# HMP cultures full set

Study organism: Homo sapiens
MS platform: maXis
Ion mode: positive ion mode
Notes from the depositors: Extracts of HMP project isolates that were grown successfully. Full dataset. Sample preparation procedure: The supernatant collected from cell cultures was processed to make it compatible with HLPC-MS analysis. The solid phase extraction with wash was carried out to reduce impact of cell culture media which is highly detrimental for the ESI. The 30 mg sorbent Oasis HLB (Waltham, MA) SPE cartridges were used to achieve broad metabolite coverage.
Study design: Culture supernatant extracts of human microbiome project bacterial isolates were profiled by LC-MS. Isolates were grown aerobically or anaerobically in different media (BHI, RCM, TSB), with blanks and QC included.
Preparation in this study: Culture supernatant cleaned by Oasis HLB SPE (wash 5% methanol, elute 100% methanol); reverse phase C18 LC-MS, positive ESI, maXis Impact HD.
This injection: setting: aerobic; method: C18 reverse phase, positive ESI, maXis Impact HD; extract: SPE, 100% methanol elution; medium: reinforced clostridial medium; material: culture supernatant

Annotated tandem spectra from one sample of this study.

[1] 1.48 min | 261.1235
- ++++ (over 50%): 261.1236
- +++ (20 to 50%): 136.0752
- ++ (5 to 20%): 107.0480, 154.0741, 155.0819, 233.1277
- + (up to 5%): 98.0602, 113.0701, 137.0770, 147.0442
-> The precursor loses CO (carbon monoxide) to 233.1277. Marker ions: 136.0752 tyrosine immonium, 107.0480 hydroxybenzyl. Formula C14H16N2O3, ion [M+H]+. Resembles cyclo(tyrosyl-prolyl) (O=C1C(Cc2ccc(O)cc2)N=C(O)C2CCCN12) but not peak for peak; possibly an isomer. Class: Organic acids and derivatives > Carboxylic acids and derivatives.

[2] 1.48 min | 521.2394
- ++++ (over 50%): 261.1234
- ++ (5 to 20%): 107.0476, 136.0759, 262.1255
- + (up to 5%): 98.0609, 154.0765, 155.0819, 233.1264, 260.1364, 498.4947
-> Ion formula C28H33N4O6+; adduct and structure open. Likely class: Carboxylic acids and derivatives.

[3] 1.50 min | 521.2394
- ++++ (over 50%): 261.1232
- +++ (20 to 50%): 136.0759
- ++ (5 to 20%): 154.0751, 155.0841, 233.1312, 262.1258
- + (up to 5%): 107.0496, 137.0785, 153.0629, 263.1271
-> Ion formula C28H33N4O6+; adduct and structure open. Likely class: Carboxylic acids and derivatives.

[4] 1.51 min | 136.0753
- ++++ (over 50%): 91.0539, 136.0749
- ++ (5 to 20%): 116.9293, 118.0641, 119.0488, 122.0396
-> Ion formula C8H10NO+; adduct and structure open. May be an in-source fragment.

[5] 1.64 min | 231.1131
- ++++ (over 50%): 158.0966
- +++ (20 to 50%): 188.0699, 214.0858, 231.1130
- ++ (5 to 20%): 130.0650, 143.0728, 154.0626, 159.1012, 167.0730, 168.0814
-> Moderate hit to Tetrahydroharman-3-carboxylic acid, C(=O)(O)C1Cc2c([nH]c3ccccc23)C(C)N1; C13H14N2O2 as [M+H]+. The formula is firmer than the structure.

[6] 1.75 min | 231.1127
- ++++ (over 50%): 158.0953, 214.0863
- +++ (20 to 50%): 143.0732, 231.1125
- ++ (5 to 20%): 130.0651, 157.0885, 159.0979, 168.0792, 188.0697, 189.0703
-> C13H14N2O2, [M+H]+: Tetrahydroharman-3-carboxylic acid or an isomer (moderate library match). CC1NC(C(=O)O)Cc2c1[nH]c1ccccc21. Compound class: Alkaloids and derivatives / Harmala alkaloids.

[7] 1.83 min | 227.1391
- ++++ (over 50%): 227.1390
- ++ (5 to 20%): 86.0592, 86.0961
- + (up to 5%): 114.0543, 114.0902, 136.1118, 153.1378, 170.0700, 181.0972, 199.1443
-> Peaks explained: 86.0961 C5H12N+, 86.0592 C4H8NO+. C11H18N2O3, seen as [M+H]+. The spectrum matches cyclo(L-Leu-L-4-Hyp), CC(C)CC1NC(=O)C2CC(O)CN2C1=O (MSI level 2). Isomers are not excluded.

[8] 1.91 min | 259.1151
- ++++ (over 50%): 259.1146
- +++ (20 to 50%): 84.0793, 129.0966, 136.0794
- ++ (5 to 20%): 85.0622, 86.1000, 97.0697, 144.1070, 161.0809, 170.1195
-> No confident match or formula.

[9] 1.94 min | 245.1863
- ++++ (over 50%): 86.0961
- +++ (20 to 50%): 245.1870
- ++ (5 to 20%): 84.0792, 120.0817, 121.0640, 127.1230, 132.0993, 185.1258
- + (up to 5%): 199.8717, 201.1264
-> Likely formula C12H24N2O3 ([M+H]+, ion C12H25N2O3+). Likely class: Carboxylic acids and derivatives.
Chance of each structure for C12H24N2O3 [M+H]+: Leucylleucine, CC(C)CC(N)C(=O)NC(CC(C)C)C(=O)O (11%); H-Leu-Ile-OH, CCC(C)C(NC(=O)C(N)CC(C)C)C(=O)O (7%); something else (82%)

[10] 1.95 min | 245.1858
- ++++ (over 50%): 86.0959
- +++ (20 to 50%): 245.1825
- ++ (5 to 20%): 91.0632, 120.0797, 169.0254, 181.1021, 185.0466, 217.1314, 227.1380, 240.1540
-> Main product ions: 120.0797 C8H10N+, 86.0959 C5H12N+. Likely formula C12H24N2O3 ([M+H]+, ion C12H25N2O3+). Likely class: Carboxylic acids and derivatives.
Chance of each structure for C12H24N2O3 [M+H]+: Leucylleucine, CC(C)CC(N)C(=O)NC(CC(C)C)C(=O)O (10%); H-Leu-Ile-OH, CCC(C)C(NC(=O)C(N)CC(C)C)C(=O)O (4%); something else (86%)

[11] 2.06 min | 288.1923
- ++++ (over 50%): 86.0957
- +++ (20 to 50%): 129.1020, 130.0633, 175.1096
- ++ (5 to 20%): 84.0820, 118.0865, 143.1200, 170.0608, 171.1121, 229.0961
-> Likely formula C13H25N3O4 ([M+H]+, ion C13H26N3O4+).
Chance of each structure for C13H25N3O4 [M+H]+: Ile-Gly-Val, CCC(C)C(N)C(=O)NCC(=O)NC(C(=O)O)C(C)C (14%); Leu-Gly-Val, CC(C)CC(N)C(=O)NCC(=O)NC(C(=O)O)C(C)C (13%); something else (73%)

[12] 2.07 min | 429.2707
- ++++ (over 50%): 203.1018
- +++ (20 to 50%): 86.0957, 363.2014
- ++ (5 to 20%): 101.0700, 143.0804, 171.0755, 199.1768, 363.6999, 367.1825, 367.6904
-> Assigned ions: 363.2014 C18H27N4O4+, 203.1018 C8H15N2O4+, 171.0755 C7H11N2O3+, 143.0804 C6H11N2O2+, 101.0700 C4H9N2O+, 86.0957 C5H12N+. Likely formula C20H36N4O6 ([M+H]+, ion C20H37N4O6+).

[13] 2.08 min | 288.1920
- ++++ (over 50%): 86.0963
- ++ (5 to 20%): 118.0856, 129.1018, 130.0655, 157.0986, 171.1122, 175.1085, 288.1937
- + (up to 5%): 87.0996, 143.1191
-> Main product ions: 175.1085 C7H15N2O3+, 171.1122 C8H15N2O2+, 86.0963 C5H12N+. Likely formula C13H25N3O4 ([M+H]+, ion C13H26N3O4+).
Chance of each structure for C13H25N3O4 [M+H]+: Gly-Val-Leu, CC(C)CC(NC(=O)C(NC(=O)CN)C(C)C)C(=O)O (10%); Gly-Leu-Val, CC(C)CC(NC(=O)CN)C(=O)NC(C(=O)O)C(C)C (8%); Leu-Gly-Val, CC(C)CC(N)C(=O)NCC(=O)NC(C(=O)O)C(C)C (7%); Gly-Ile-Val, CCC(C)C(NC(=O)CN)C(=O)NC(C(=O)O)C(C)C (6%); Gly-Val-Ile, CCC(C)C(NC(=O)C(NC(=O)CN)C(C)C)C(=O)O (5%); something else (64%)

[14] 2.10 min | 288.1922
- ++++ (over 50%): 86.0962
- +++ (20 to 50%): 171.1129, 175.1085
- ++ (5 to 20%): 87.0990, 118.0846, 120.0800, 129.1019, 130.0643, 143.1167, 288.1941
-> Likely formula C13H25N3O4 ([M+H]+, ion C13H26N3O4+).
Chance of each structure for C13H25N3O4 [M+H]+: Gly-Val-Leu, CC(C)CC(NC(=O)C(NC(=O)CN)C(C)C)C(=O)O (10%); Gly-Leu-Val, CC(C)CC(NC(=O)CN)C(=O)NC(C(=O)O)C(C)C (8%); Leu-Gly-Val, CC(C)CC(N)C(=O)NCC(=O)NC(C(=O)O)C(C)C (7%); Gly-Ile-Val, CCC(C)C(NC(=O)CN)C(=O)NC(C(=O)O)C(C)C (6%); Gly-Val-Ile, CCC(C)C(NC(=O)C(NC(=O)CN)C(C)C)C(=O)O (5%); something else (64%)

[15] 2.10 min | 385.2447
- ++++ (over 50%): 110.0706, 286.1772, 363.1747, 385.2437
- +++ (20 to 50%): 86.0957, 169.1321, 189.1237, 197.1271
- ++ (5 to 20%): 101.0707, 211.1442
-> Main product ions: 211.1442 C11H19N2O2+, 197.1271 C10H17N2O2+, 189.1237 C8H17N2O3+, 169.1321 C9H17N2O+, 110.0706 C5H8N3+, 86.0957 C5H12N+. Likely formula C18H32N4O5 ([M+H]+, ion C18H33N4O5+). Likely class: Polypeptides.
Chance of each structure for C18H32N4O5 [M+H]+: CC(C)CC(NC(=O)C1CCCN1C(=O)C(N)C(C)C)C(=O)NCC(=O)O (in silico) (15%); CCC(C)C(NC(=O)C1CCCN1C(=O)C(N)C(C)C)C(=O)NCC(=O)O (in silico) (4%); something else (81%)

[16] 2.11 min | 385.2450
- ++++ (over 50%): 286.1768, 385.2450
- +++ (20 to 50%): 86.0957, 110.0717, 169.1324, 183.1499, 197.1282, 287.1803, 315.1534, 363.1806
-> Fragments: 197.1282 C10H17N2O2+, 169.1324 C9H17N2O+, 110.0717 C5H8N3+, 86.0957 C5H12N+. Likely formula C18H32N4O5 ([M+H]+, ion C18H33N4O5+). Likely class: Polypeptides.
Chance of each structure for C18H32N4O5 [M+H]+: CC(C)CC(NC(=O)C1CCCN1C(=O)C(N)C(C)C)C(=O)NCC(=O)O (in silico) (15%); CCC(C)C(NC(=O)C1CCCN1C(=O)C(N)C(C)C)C(=O)NCC(=O)O (in silico) (4%); something else (81%)

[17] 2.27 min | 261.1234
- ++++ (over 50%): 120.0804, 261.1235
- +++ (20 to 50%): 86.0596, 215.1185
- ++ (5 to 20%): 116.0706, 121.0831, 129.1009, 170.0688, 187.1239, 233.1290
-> Ion formula C14H17N2O3+; adduct and structure open.

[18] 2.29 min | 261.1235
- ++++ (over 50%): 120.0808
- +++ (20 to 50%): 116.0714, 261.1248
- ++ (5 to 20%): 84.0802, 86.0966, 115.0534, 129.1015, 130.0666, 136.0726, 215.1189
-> Ion formula C14H17N2O3+; adduct and structure open.

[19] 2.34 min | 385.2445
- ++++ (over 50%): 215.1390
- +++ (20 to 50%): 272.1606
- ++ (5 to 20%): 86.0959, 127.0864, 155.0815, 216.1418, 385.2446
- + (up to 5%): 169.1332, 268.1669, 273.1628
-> Likely formula C18H32N4O5 ([M+H]+, ion C18H33N4O5+).
Chance of each structure for C18H32N4O5 [M+H]+: CCC(C)C(N)C(=O)NCC(=O)N1CCCC1C(=O)NC(C(=O)O)C(C)C (in silico) (11%); CC(C)CC(N)C(=O)NCC(=O)N1CCCC1C(=O)NC(C(=O)O)C(C)C (in silico) (11%); something else (78%)

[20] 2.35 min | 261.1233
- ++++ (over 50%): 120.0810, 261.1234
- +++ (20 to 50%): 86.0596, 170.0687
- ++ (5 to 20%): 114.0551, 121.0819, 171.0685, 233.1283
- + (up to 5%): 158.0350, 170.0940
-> Ion formula C14H17N2O3+; adduct and structure open. Likely class: Carboxylic acids and derivatives.

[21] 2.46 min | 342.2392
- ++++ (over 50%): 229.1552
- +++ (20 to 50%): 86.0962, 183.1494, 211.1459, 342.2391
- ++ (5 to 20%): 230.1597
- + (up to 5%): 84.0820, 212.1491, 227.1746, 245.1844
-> Main product ions: 229.1552 C11H21N2O3+, 183.1494 C10H19N2O+, 86.0962 C5H12N+. Formula C17H31N3O4, ion [M+H]+. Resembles diprotin A (CCC(C)C(N)C(=O)N1CCCC1C(=O)NC(C(=O)O)C(C)CC) but not peak for peak; possibly an isomer.

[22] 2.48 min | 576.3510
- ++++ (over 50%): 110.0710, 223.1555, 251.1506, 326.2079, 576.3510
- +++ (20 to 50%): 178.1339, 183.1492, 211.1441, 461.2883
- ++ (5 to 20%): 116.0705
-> Main product ions: 251.1506 C12H19N4O2+, 223.1555 C11H19N4O+, 110.0710 C5H8N3+. Likely formula C28H45N7O6 ([M+H]+, ion C28H46N7O6+). Likely class: Polypeptides.
Chance of each structure for C28H45N7O6 [M+H]+: CC(C)CC(NC(=O)C1CCCN1C(=O)C(CC(C)C)NC(=O)C(N)Cc1cnc[nH]1)C(=O)N1CCCC1C(=O)O (13%); CCC(C)C(NC(=O)C1CCCN1C(=O)C(NC(=O)C(N)Cc1cnc[nH]1)C(C)CC)C(=O)N1CCCC1C(=O)O (in silico) (4%); CCC(C)C(NC(=O)C(N)Cc1cnc[nH]1)C(=O)N1CCCC1C(=O)NC(CC(C)C)C(=O)N1CCCC1C(=O)O (in silico) (3%); something else (80%)

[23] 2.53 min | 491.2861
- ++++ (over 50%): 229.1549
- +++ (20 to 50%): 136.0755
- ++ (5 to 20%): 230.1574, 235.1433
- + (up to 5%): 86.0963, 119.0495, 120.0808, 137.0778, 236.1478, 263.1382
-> Ion formula C25H39N4O6+; adduct and structure open.

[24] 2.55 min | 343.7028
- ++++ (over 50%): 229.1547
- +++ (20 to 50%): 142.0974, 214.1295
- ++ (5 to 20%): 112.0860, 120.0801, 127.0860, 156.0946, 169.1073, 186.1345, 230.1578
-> Unknown.

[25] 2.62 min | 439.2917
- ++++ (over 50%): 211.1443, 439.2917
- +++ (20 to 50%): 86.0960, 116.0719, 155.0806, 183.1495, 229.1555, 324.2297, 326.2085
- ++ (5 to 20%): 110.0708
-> Likely formula C22H38N4O5 ([M+H]+, ion C22H39N4O5+). Likely class: Polypeptides.
Chance of each structure for C22H38N4O5 [M+H]+: CC(C)CC(N)C(=O)N1CCCC1C(=O)NC(CC(C)C)C(=O)N1CCCC1C(=O)O (in silico) (7%); CCC(C)C(N)C(=O)N1CCCC1C(=O)NC(CC(C)C)C(=O)N1CCCC1C(=O)O (in silico) (4%); CCC(C)C(NC(=O)C1CCCN1C(=O)C(N)CC(C)C)C(=O)N1CCCC1C(=O)O (in silico) (3%); something else (86%)

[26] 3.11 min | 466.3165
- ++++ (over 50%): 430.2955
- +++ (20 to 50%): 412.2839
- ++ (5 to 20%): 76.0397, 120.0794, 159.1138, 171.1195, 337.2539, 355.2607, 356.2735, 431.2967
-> Fragments: 430.2955 C26H40NO4+, 412.2839 C26H38NO3+. Ion formula C26H44NO6+; adduct and structure open. Likely class: Steroids and steroid derivatives.

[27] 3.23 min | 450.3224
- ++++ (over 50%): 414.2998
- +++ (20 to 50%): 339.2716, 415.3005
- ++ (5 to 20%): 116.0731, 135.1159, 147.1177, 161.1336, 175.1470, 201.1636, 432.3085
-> Formula C26H43NO5, ion [M+H]+. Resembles Glycoursodeoxycholic acid (CC(CCC(=O)NCC(=O)O)C1CCC2C3C(O)CC4CC(O)CCC4(C)C3CCC12C) but not peak for peak; possibly an isomer. Alternative with the same formula: glycodeoxycholic acid (CC(CCC(=O)NCC(=O)O)C1CCC2C3CCC4CC(O)CCC4(C)C3CC(O)C12C). Compound class: Lipids and lipid-like molecules > Steroids and steroid derivatives.

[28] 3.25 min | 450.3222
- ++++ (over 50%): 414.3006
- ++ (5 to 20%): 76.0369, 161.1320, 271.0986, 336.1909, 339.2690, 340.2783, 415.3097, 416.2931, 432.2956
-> Fragment formulas: 414.3006 C26H40NO3+, 339.2690 C24H35O+, 161.1320 C12H17+. [M+H]+ of C26H43NO5: Glycohyodeoxycholic acid, CC(CCC(=O)NCC(=O)O)C1CCC2C3CC(O)C4CC(O)CCC4(C)C3CCC12C, or an isomer much like it. Likely class: Steroids and steroid derivatives.
Chance of each structure for C26H43NO5 [M+H]+: glycodeoxycholic acid, CC(CCC(=O)NCC(=O)O)C1CCC2C3CCC4CC(O)CCC4(C)C3CC(O)C12C (30%); Glycohyodeoxycholic acid, CC(CCC(=O)NCC(=O)O)C1CCC2C3CC(O)C4CC(O)CCC4(C)C3CCC12C (11%); Glycoursodeoxycholic acid, CC(CCC(=O)NCC(=O)O)C1CCC2C3C(O)CC4CC(O)CCC4(C)C3CCC12C (7%); something else (52%)

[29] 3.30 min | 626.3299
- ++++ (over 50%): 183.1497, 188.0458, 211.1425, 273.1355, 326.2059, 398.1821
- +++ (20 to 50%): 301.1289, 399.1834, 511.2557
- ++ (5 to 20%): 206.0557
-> Main product ions: 398.1821 C20H24N5O4+, 211.1425 C11H19N2O2+, 183.1497 C10H19N2O+. Likely formula C31H43N7O7 ([M+H]+, ion C31H44N7O7+).

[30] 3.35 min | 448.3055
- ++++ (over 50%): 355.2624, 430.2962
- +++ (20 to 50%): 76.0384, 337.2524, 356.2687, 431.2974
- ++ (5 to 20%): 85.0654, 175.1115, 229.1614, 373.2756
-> Likely formula C26H41NO5 ([M+H]+, ion C26H42NO5+). Likely class: Steroids and steroid derivatives.
Chance of each structure for C26H41NO5 [M+H]+: 7-oxo-glycolithocholate, CC(CCC(=O)NCC(=O)O)C1CCC2C3C(=O)CC4CC(O)CCC4(C)C3CCC12C (13%); CC(CCC(=O)NCC(=O)O)C1CCC2C3CC(=O)C4CC(O)CCC4(C)C3CCC12C (in silico) (4%); something else (83%)

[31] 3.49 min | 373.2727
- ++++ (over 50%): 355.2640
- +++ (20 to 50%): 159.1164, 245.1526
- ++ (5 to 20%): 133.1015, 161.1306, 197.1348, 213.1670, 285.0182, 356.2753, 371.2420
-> Fragment formulas: 355.2640 C24H35O2+, 245.1526 C16H21O2+, 159.1164 C12H15+. Ion formula C24H37O3+; adduct and structure open.

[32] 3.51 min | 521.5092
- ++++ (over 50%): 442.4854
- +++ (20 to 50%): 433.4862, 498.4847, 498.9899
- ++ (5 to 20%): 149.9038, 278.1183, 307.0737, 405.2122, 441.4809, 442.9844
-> No annotation.

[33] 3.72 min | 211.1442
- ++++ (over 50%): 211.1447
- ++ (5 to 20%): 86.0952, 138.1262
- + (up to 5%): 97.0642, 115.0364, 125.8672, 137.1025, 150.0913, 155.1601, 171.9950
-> Likely formula C11H18N2O2 ([M+H]+, ion C11H19N2O2+).

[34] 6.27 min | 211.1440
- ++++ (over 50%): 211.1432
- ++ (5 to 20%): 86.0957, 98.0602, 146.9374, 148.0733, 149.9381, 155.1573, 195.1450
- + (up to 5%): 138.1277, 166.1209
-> Fragment formulas: 138.1277 C9H16N+, 98.0602 C5H8NO+, 86.0957 C5H12N+. Likely formula C11H18N2O2 ([M+H]+, ion C11H19N2O2+).
Chance of each structure for C11H18N2O2 [M+H]+: Cyclo(proline-leucine), CC(C)CC1NC(=O)C2CCCN2C1=O (34%); something else (66%)

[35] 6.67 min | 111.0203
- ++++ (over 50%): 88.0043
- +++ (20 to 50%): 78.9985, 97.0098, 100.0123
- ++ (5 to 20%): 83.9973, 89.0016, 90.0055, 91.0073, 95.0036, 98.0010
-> No annotation.

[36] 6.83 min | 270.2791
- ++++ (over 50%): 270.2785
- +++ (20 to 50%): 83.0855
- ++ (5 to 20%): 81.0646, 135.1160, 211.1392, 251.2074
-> Ion formula C17H36NO+; adduct and structure open.

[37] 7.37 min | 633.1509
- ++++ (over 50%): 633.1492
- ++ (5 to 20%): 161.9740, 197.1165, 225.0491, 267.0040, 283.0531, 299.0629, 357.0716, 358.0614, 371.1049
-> Unknown.

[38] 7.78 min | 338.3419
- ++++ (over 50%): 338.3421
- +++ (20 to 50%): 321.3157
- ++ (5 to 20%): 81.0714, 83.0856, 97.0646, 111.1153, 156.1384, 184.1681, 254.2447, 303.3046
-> Likely formula C22H43NO ([M+H]+, ion C22H44NO+). Likely class: Fatty Acyls.
